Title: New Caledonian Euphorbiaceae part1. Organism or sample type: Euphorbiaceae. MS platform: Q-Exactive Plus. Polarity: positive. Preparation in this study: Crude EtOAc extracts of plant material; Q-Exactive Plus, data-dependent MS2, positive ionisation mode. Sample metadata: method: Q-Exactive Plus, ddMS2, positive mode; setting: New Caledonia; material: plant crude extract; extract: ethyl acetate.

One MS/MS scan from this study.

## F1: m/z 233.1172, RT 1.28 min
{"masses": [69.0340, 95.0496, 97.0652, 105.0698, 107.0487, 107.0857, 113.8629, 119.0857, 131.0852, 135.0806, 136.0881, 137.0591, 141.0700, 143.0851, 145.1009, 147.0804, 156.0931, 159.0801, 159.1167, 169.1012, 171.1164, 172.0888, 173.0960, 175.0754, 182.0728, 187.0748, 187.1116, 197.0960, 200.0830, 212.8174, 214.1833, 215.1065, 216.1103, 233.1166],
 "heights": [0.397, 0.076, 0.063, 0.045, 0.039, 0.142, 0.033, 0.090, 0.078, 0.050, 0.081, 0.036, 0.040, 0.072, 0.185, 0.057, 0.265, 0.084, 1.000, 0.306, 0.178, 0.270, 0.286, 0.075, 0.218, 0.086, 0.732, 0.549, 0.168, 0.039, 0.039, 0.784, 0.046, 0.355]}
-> Level 3: C14H16O3 | [M+H]+ | fraxinellone or isomer | CC1=C2C(=O)OC(c3ccoc3)C2(C)CCC1.
Annotated peaks: 119.0857 = C9H11+; 131.0852 = C10H11+; 141.0700 = C11H9+ (C3H8O3 lost); 143.0851 = C11H11+ (C3H6O3 lost); 145.1009 = C11H13+ (C3H4O3 lost); 147.0804 = C10H11O+ (C4H6O2 lost); 156.0931 = C12H12+•; 159.0801 = C11H11O+ (C3H6O2 lost); 159.1167 = C12H15+ (C2H2O3 lost); 169.1012 = C13H13+ (CH2O2 + H2O lost); 171.1164 = C13H15+ (CH2O3 lost); 172.0888 = C12H12O+•; 173.0960 = C12H13O+ (C2H4O2 lost); 182.0728 = C13H10O+•; 187.0748 = C12H11O2+ (C2H6O lost); 187.1116 = C13H15O+ (CH2O2 lost); 197.0960 = C14H13O+ (2 H2O lost); 200.0830 = C13H12O2+•; 215.1065 = C14H15O2+ (H2O lost); 233.1166 = C14H17O3+ (precursor)
